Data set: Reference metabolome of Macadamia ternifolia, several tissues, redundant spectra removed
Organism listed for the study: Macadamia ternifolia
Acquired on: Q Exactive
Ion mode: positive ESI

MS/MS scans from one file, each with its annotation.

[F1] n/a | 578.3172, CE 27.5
381.2272:999[C21H33O6+] 363.2165:89 331.0800:37 307.1897:35 289.1800:148[C18H25O3+] 193.1225:108[C12H17O2+] 189.1119:35 163.0755:50[C10H11O2+] 161.0963:35 145.1009:31 135.0807:97[C9H11O+] 133.1015:68[C10H13+] 131.0855:32 125.0962:54[C8H13O+] 121.1014:36 121.0654:39 119.0857:81[C9H11+] 117.0701:35 109.0651:42[C7H9O+] 107.0859:85[C8H11+] 107.0495:33 105.0703:55[C8H9+] 97.1017:61[C7H13+] 95.0859:53[C7H11+] 95.0498:40[C6H7O+] 93.0705:102[C7H9+] 91.0547:92[C7H7+] 85.0292:42[C4H5O2+] 83.0861:42[C6H11+] 83.0499:43[C5H7O+] 81.0707:163[C6H9+] 81.0342:47[C5H5O+] 79.0549:114[C6H7+] 69.0707:88[C5H9+] 67.0550:94[C5H7+] 55.0551:82[C4H7+]
What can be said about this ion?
Ion C27H48NO12+, likely [M+NH4]+ of C27H44O12; structure open. Estimated probability 0.98.

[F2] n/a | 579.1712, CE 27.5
561.1595:51[C27H29O13+ (loss of H2O)] 317.0657:999[C16H13O7+] 302.0423:324[C15H10O7+•] 301.0709:28 301.0345:71[C15H9O7+] 274.0473:26 83.0498:27
What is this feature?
Composition C27H31O14+; not identified further. Likely class: Flavonoids. Estimated probability 0.97.

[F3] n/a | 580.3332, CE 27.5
435.2372:225[C24H35O7+] 383.2431:464[C21H35O6+] 365.2325:869 309.2059:198[C18H29O4+] 291.1957:999[C18H27O3+] 273.1846:514[C18H25O2+] 189.1119:251[C9H17O4+] 163.1118:319[C11H15O+] 145.1011:211[C11H13+] 133.1017:231[C10H13+] 131.0857:199[C10H11+] 127.0393:204[C6H7O3+] 125.0962:224[C8H13O+] 121.1014:226[C9H13+] 119.0858:373[C9H11+] 107.0860:395[C8H11+] 107.0496:207[C7H7O+] 105.0705:337[C8H9+] 97.1020:288[C7H13+] 97.0654:440[C6H9O+] 95.0862:380[C7H11+] 95.0496:279[C6H7O+] 93.0705:550[C7H9+] 91.0548:519[C7H7+] 85.0292:402[C4H5O2+] 83.0862:265[C6H11+] 83.0497:217[C5H7O+] 81.0706:932[C6H9+] 81.0343:354[C5H5O+] 79.0550:538[C6H7+] 71.0500:221[C4H7O+] 69.0707:357[C5H9+] 69.0344:293[C4H5O+] 67.0551:583[C5H7+] 57.0345:239[C3H5O+] 55.0552:408[C4H7+]
Annotation?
Ion C27H50NO12+, likely [M+NH4]+ of C27H46O12; structure open. Estimated probability 0.98.

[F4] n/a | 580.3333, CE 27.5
383.2430:358[C21H35O6+] 365.2324:553 347.2220:157 332.0847:286 291.1946:230 273.1844:384 269.1748:737[C15H25O4+] 233.1534:161[C15H21O2+] 159.1170:178[C12H15+] 149.1323:159[C11H17+] 135.0804:150[C9H11O+] 133.1013:211[C10H13+] 131.0859:218[C10H11+] 121.1011:149[C9H13+] 119.0857:203[C9H11+] 117.0700:226[C9H9+] 115.0757:450[C6H11O2+] 109.0653:264[C7H9O+] 107.0861:328[C8H11+] 107.0494:153[C7H7O+] 105.0704:344[C8H9+] 97.0653:999[C6H9O+] 95.0860:333[C7H11+] 95.0498:192[C6H7O+] 93.0705:526[C7H9+] 91.0548:445[C7H7+] 85.0292:215[C4H5O2+] 81.0706:576[C6H9+] 81.0343:193[C5H5O+] 79.0550:492[C6H7+] 71.0499:253[C4H7O+] 69.0707:657[C5H9+] 69.0344:199[C4H5O+] 67.0551:546[C5H7+] 57.0345:221[C3H5O+] 55.0551:186[C4H7+]
Identity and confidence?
Ion C27H50NO12+, likely [M+NH4]+ of C27H46O12; structure open. Estimated probability 0.95.

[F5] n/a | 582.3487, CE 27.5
385.2587:999[C21H37O6+] 367.2483:450 293.2110:426[C18H29O3+] 275.2007:165[C18H27O2+] 227.1274:66[C12H19O4+] 189.1128:115[C9H17O4+] 184.0738:114[C9H12O4+•] 177.0542:112[C10H9O3+] 167.0702:198[C9H11O3+] 163.1120:133[C11H15O+] 145.1014:78[C11H13+] 137.0597:172[C8H9O2+] 135.1166:69[C10H15+] 131.0860:75[C10H11+] 125.0962:154[C8H13O+] 121.1014:76[C9H13+] 119.0860:89[C9H11+] 111.0443:99[C6H7O2+] 109.1018:79[C8H13+] 107.0859:152[C8H11+] 107.0496:86[C7H7O+] 105.0703:69[C8H9+] 99.0810:89[C6H11O+] 97.1017:151[C7H13+] 95.0861:82[C7H11+] 95.0497:171[C6H7O+] 93.0705:147[C7H9+] 91.0548:114[C7H7+] 85.0291:68[C4H5O2+] 83.0862:158[C6H11+] 81.0707:175[C6H9+] 81.0343:158[C5H5O+] 79.0551:150[C6H7+] 71.0863:84[C5H11+] 67.0550:208[C5H7+] 55.0552:210[C4H7+]
Annotation?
Ion C27H52NO12+, likely [M+NH4]+ of C27H48O12; structure open. Estimated probability 0.98.

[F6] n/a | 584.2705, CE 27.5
405.1909:587[C22H29O7+] 387.1800:130[C22H27O6+] 355.1540:108 255.0527:42 254.0451:42[C14H8NO4+] 219.1022:35 193.0861:226[C11H13O3+] 181.0868:34 179.0707:44[C10H11O3+] 177.0915:32 177.0547:278[C10H9O3+] 167.0704:999[C9H11O3+] 163.0755:179[C10H11O2+] 161.0601:94[C10H9O2+] 151.0753:26 149.0596:24 147.0444:33 145.0651:28 145.0285:77[C9H5O2+] 137.0598:54[C8H9O2+] 135.0806:23 133.0650:82[C9H9O+] 131.0492:94[C9H7O+] 124.0521:26 123.0443:45[C7H7O2+] 121.1015:22 121.0649:26 109.1016:31 107.0496:101[C7H7O+] 105.0703:70[C8H9+] 103.0547:57[C8H7+] 97.0288:22 91.0547:28 85.0291:57[C4H5O2+] 81.0706:31 79.0549:33
Identity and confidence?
Ion C28H42NO12+, likely [M+NH4]+ of C28H38O12; structure open. Estimated probability 0.94.

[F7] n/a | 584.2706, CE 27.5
211.0966:181[C11H15O4+] 193.0860:50[C11H13O3+] 167.0704:999[C9H11O3+]
Identity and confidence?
Ion C28H42NO12+, likely [M+NH4]+ of C28H38O12; structure open. Estimated probability 0.95.

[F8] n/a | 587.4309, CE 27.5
569.4202:152[C36H57O5+ (loss of H2O)] 551.4069:139 291.1954:993[C18H27O3+] 273.1845:296 261.2214:241[C18H29O+] 189.1123:243[C9H17O4+] 181.1222:142[C11H17O2+] 163.1120:178[C11H15O+] 159.1169:132[C12H15+] 145.1013:243[C11H13+] 135.1166:141[C10H15+] 133.1012:134[C10H13+] 131.0855:229[C10H11+] 125.0963:333[C8H13O+] 123.0806:265[C8H11O+] 121.1018:271[C9H13+] 119.0857:275[C9H11+] 117.0701:155[C9H9+] 111.0445:235[C6H7O2+] 109.1016:228[C8H13+] 109.0652:152[C7H9O+] 107.0860:465[C8H11+] 105.0705:270[C8H9+] 97.1016:284[C7H13+] 95.0861:303[C7H11+] 95.0498:204[C6H7O+] 93.0704:587[C7H9+] 91.0547:299[C7H7+] 83.0864:271[C6H11+] 83.0500:186[C5H7O+] 81.0706:999[C6H9+] 79.0550:525[C6H7+] 69.0707:268[C5H9+] 67.0551:553[C5H7+] 55.0552:431[C4H7+] 55.0187:164[C3H3O+]
What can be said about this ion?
Composition C36H59O6+; not identified further. Estimated probability 0.93.

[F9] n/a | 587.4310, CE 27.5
587.4291:198[C36H59O6+ precursor] 569.4203:391[C36H57O5+ (loss of H2O)] 551.4099:211[C36H55O4+ (loss of 2 H2O)] 293.2112:999[C18H29O3+] 291.1961:321[C18H27O3+] 277.2166:230[C18H29O2+] 275.2011:407[C18H27O2+] 259.2062:371[C18H27O+] 223.1322:184 189.1122:363[C9H17O4+] 163.1122:187[C11H15O+] 161.1325:230[C12H17+] 153.0909:193[C9H13O2+] 147.1169:390[C11H15+] 145.1012:309[C11H13+] 135.1168:184[C10H15+] 133.1014:353[C10H13+] 131.0856:324[C10H11+] 125.0963:322[C8H13O+] 121.1015:229[C9H13+] 119.0859:548[C9H11+] 117.0701:210[C9H9+] 109.1016:223[C8H13+] 107.0860:385[C8H11+] 105.0704:585[C8H9+] 97.1018:439[C7H13+] 95.0861:415[C7H11+] 95.0497:470[C6H7O+] 93.0705:561[C7H9+] 91.0548:559[C7H7+] 83.0863:412[C6H11+] 81.0706:964[C6H9+] 79.0550:597[C6H7+] 69.0707:259[C5H9+] 67.0551:605[C5H7+] 55.0551:563[C4H7+]
Best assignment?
Composition C36H59O6+; not identified further. Estimated probability 0.93.

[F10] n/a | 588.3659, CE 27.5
588.3678:52[C30H55NO8P+ precursor] 291.1954:24 184.0734:999[C5H15NO4P+] 125.0000:197[C2H6O4P+] 104.1075:34 98.9846:27 86.0970:304[C5H12N+] 81.0705:23 71.0736:32 60.0816:69[C3H10N+]
Annotation?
Lipid PC 22:3 (C30H54NO8P, [M+H]+); chains and positions are not fixed. Estimated probability 0.92.

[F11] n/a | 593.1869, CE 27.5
575.1768:51[C28H31O13+ (loss of H2O)] 331.0812:999[C17H15O7+] 316.0579:327[C16H12O7+•] 315.0500:76[C16H11O7+] 301.0345:78[C15H9O7+] 273.0385:24 245.0438:20 83.0499:29
What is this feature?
Composition C28H33O14+; not identified further. Estimated probability 0.96.

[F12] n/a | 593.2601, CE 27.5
349.2378:175[C21H33O4+] 315.0863:492[C17H15O6+] 300.0629:235[C16H12O6+•] 275.2004:126[C18H27O2+] 247.1333:381[C15H19O3+] 229.1219:168[C15H17O2+] 219.1380:493[C14H19O2+] 205.1222:254[C13H17O2+] 201.1277:122[C14H17O+] 187.1119:102[C13H15O+] 185.0810:999[C9H13O4+] 173.1320:93[C13H17+] 163.0756:233[C10H11O2+] 159.1166:142[C12H15+] 154.0622:145[C8H10O3+•] 153.0548:611[C8H9O3+] 145.1013:92[C11H13+] 135.0806:736[C9H11O+] 125.0601:260[C7H9O2+] 121.0650:159[C8H9O+] 119.0857:139[C9H11+] 107.0860:485[C8H11+] 105.0706:159[C8H9+] 95.0859:111[C7H11+] 95.0495:95[C6H7O+] 93.0705:151[C7H9+] 91.0541:146[C7H7+] 85.0291:99[C4H5O2+] 83.0499:254[C5H7O+] 81.0708:149[C6H9+] 81.0341:89[C5H5O+] 79.0548:132[C6H7+] 69.0706:90[C5H9+] 69.0342:108[C4H5O+] 67.0551:153[C5H7+] 55.0550:107[C4H7+]
Annotation?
Composition C30H41O12+; not identified further. Estimated probability 0.98.
